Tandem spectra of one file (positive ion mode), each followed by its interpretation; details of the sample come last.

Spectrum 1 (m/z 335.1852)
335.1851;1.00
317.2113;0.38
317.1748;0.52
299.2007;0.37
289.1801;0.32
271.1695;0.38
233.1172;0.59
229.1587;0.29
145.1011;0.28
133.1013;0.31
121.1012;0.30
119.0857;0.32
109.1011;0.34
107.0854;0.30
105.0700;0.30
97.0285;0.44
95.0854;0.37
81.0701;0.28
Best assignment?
Ion formula C19H27O5+; adduct and structure open. RT 8.7 min.
Peaks: 81.0701 = C6H9+; 95.0854 = C7H11+; 97.0285 = C5H5O2+; 105.0700 = C8H9+; 107.0854 = C8H11+; 109.1011 = C8H13+; 119.0857 = C9H11+; 229.1587 = C16H21O+; 233.1172 = C14H17O3+; 271.1695 = C18H23O2+ (CH2O2 + H2O lost); 289.1801 = C18H25O3+ (CH2O2 lost); 317.1748 = C19H25O4+ (H2O lost); 335.1851 = C19H27O5+ (precursor)

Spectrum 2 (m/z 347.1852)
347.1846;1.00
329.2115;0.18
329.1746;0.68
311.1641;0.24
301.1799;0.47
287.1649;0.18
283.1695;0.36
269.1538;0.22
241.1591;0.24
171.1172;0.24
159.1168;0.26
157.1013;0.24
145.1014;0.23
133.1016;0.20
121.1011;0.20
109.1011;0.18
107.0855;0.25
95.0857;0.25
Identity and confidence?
Ion formula C20H27O5+; adduct and structure open. RT 8.7 min.
Peaks: 95.0857 = C7H11+; 107.0855 = C8H11+; 109.1011 = C8H13+; 157.1013 = C12H13+; 159.1168 = C12H15+; 171.1172 = C13H15+; 241.1591 = C17H21O+; 269.1538 = C18H21O2+ (C2H6O3 lost); 283.1695 = C19H23O2+ (CH2O2 + H2O lost); 287.1649 = C18H23O3+ (C2H4O2 lost); 301.1799 = C19H25O3+ (CH2O2 lost); 311.1641 = C20H23O3+ (2 H2O lost); 329.1746 = C20H25O4+ (H2O lost); 347.1846 = C20H27O5+ (precursor)

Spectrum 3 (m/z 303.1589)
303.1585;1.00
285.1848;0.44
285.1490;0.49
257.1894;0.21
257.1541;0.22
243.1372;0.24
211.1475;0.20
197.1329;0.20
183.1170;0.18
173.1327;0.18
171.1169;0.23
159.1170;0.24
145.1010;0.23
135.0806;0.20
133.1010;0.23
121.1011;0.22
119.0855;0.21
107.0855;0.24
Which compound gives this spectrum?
Ion formula C18H23O4+; adduct and structure open. RT 8.7 min.
Peaks: 107.0855 = C8H11+; 119.0855 = C9H11+; 135.0806 = C9H11O+; 159.1170 = C12H15+; 171.1169 = C13H15+; 173.1327 = C13H17+; 183.1170 = C14H15+; 197.1329 = C15H17+; 211.1475 = C16H19+ (C2H4O4 lost); 243.1372 = C16H19O2+ (C2H4O2 lost); 257.1541 = C17H21O2+ (CH2O2 lost); 285.1490 = C18H21O3+ (H2O lost); 303.1585 = C18H23O4+ (precursor)

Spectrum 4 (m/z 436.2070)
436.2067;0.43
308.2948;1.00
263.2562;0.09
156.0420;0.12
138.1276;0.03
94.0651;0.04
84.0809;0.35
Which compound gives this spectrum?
Unknown. RT 8.8 min.

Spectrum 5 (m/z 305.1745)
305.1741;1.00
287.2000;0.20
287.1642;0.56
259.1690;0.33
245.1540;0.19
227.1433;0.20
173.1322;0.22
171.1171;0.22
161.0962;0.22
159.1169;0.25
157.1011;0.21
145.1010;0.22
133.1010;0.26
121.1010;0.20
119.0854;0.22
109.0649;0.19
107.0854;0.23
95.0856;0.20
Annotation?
Ion formula C18H25O4+; adduct and structure open. RT 8.8 min.
Peaks: 95.0856 = C7H11+; 107.0854 = C8H11+; 109.0649 = C7H9O+; 119.0854 = C9H11+; 157.1011 = C12H13+; 159.1169 = C12H15+; 161.0962 = C11H13O+; 171.1171 = C13H15+; 173.1322 = C13H17+; 227.1433 = C16H19O+ (C2H6O3 lost); 245.1540 = C16H21O2+ (C2H4O2 lost); 259.1690 = C17H23O2+ (CH2O2 lost); 287.1642 = C18H23O3+ (H2O lost); 305.1741 = C18H25O4+ (precursor)

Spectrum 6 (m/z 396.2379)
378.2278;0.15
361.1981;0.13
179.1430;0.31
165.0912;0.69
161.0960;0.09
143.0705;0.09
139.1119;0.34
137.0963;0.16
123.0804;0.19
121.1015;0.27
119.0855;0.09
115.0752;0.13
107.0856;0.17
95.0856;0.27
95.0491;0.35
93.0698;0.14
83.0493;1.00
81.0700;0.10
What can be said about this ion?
Ion formula C21H34NO6+; adduct and structure open. RT 8.8 min.
Peaks: 81.0700 = C6H9+; 83.0493 = C5H7O+; 93.0698 = C7H9+; 95.0491 = C6H7O+; 95.0856 = C7H11+; 107.0856 = C8H11+; 115.0752 = C6H11O2+; 119.0855 = C9H11+; 123.0804 = C8H11O+; 137.0963 = C9H13O+; 139.1119 = C9H15O+; 143.0705 = C7H11O3+; 161.0960 = C11H13O+; 165.0912 = C10H13O2+; 179.1430 = C12H19O+; 378.2278 = C21H32NO5+ (H2O lost)

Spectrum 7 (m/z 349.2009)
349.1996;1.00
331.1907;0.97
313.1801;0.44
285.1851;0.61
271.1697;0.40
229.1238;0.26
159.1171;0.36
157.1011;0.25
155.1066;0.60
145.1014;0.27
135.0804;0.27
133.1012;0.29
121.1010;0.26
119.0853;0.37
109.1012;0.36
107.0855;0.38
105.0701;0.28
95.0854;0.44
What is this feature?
Ion C20H29O5+, likely [M+H]+ of C20H28O5; structure open. RT 8.8 min.
Peaks: 95.0854 = C7H11+; 105.0701 = C8H9+; 107.0855 = C8H11+; 109.1012 = C8H13+; 119.0853 = C9H11+; 135.0804 = C9H11O+; 155.1066 = C9H15O2+; 157.1011 = C12H13+; 159.1171 = C12H15+; 271.1697 = C18H23O2+ (C2H6O3 lost); 285.1851 = C19H25O2+ (CH2O2 + H2O lost); 313.1801 = C20H25O3+ (2 H2O lost); 331.1907 = C20H27O4+ (H2O lost); 349.1996 = C20H29O5+ (precursor)

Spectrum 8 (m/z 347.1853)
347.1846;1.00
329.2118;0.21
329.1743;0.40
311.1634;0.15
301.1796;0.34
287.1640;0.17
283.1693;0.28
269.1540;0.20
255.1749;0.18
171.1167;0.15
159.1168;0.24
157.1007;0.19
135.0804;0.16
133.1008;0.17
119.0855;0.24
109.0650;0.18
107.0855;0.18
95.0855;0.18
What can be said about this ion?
Ion formula C20H27O5+; adduct and structure open. RT 8.8 min.
Peaks: 95.0855 = C7H11+; 107.0855 = C8H11+; 109.0650 = C7H9O+; 119.0855 = C9H11+; 135.0804 = C9H11O+; 157.1007 = C12H13+; 159.1168 = C12H15+; 171.1167 = C13H15+; 255.1749 = C18H23O+ (C2H4O4 lost); 269.1540 = C18H21O2+ (C2H6O3 lost); 283.1693 = C19H23O2+ (CH2O2 + H2O lost); 287.1640 = C18H23O3+ (C2H4O2 lost); 301.1796 = C19H25O3+ (CH2O2 lost); 311.1634 = C20H23O3+ (2 H2O lost); 329.1743 = C20H25O4+ (H2O lost); 347.1846 = C20H27O5+ (precursor)

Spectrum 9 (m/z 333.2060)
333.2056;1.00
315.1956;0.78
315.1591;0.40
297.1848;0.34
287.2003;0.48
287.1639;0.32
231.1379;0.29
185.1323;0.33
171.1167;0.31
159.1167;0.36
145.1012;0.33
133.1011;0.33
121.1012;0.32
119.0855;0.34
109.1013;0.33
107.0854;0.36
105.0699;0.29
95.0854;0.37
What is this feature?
Ion formula C20H29O4+; adduct and structure open. RT 8.9 min.
Peaks: 95.0854 = C7H11+; 105.0699 = C8H9+; 107.0854 = C8H11+; 109.1013 = C8H13+; 119.0855 = C9H11+; 159.1167 = C12H15+; 171.1167 = C13H15+; 185.1323 = C14H17+; 231.1379 = C15H19O2+; 287.1639 = C18H23O3+ (C2H6O lost); 287.2003 = C19H27O2+ (CH2O2 lost); 297.1848 = C20H25O2+ (2 H2O lost); 315.1956 = C20H27O3+ (H2O lost); 333.2056 = C20H29O4+ (precursor)

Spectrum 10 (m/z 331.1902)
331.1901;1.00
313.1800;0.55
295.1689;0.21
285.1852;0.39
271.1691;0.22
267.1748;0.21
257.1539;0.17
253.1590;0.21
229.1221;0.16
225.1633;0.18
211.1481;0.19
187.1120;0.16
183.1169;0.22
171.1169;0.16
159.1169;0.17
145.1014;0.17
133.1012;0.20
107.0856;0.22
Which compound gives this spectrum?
Ion formula C20H27O4+; adduct and structure open. RT 8.9 min.
Peaks: 107.0856 = C8H11+; 159.1169 = C12H15+; 171.1169 = C13H15+; 183.1169 = C14H15+; 187.1120 = C13H15O+; 211.1481 = C16H19+; 225.1633 = C17H21+; 229.1221 = C15H17O2+; 253.1590 = C18H21O+ (C2H6O3 lost); 257.1539 = C17H21O2+ (C3H6O2 lost); 267.1748 = C19H23O+ (CH2O2 + H2O lost); 271.1691 = C18H23O2+ (C2H4O2 lost); 285.1852 = C19H25O2+ (CH2O2 lost); 295.1689 = C20H23O2+ (2 H2O lost); 313.1800 = C20H25O3+ (H2O lost); 331.1901 = C20H27O4+ (precursor)

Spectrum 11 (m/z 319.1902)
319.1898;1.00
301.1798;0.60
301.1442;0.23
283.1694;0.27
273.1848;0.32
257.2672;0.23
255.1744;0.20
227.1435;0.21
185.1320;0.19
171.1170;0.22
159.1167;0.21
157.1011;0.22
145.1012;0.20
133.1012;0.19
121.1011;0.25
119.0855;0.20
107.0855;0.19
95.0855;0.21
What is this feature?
Ion formula C19H27O4+; adduct and structure open. RT 8.9 min.
Peaks: 95.0855 = C7H11+; 107.0855 = C8H11+; 119.0855 = C9H11+; 157.1011 = C12H13+; 159.1167 = C12H15+; 171.1170 = C13H15+; 185.1320 = C14H17+; 227.1435 = C16H19O+ (C3H8O3 lost); 255.1744 = C18H23O+ (CH2O2 + H2O lost); 273.1848 = C18H25O2+ (CH2O2 lost); 283.1694 = C19H23O2+ (2 H2O lost); 301.1798 = C19H25O3+ (H2O lost); 319.1898 = C19H27O4+ (precursor)

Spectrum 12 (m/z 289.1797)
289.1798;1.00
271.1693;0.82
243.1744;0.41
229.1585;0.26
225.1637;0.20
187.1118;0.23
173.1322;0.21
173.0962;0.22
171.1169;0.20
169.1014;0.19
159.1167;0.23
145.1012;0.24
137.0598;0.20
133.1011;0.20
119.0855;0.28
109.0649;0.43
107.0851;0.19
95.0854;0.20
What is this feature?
Ion formula C18H25O3+; adduct and structure open. RT 8.9 min.
Peaks: 95.0854 = C7H11+; 107.0851 = C8H11+; 109.0649 = C7H9O+; 119.0855 = C9H11+; 137.0598 = C8H9O2+; 159.1167 = C12H15+; 169.1014 = C13H13+; 171.1169 = C13H15+; 173.0962 = C12H13O+; 173.1322 = C13H17+; 187.1118 = C13H15O+; 225.1637 = C17H21+ (CH2O2 + H2O lost); 229.1585 = C16H21O+ (C2H4O2 lost); 243.1744 = C17H23O+ (CH2O2 lost); 271.1693 = C18H23O2+ (H2O lost); 289.1798 = C18H25O3+ (precursor)

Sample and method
Source given for the study: environmental samples
Acquired on: Q Exactive
Setting: Surface
Extract: solid phase extraction (PPL), methanol
Latitude and longitude as deposited: 18.50 N, 108.50 W
Material: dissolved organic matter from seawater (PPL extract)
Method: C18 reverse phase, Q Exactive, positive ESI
Study: Lab ETNP 2017 and 2018
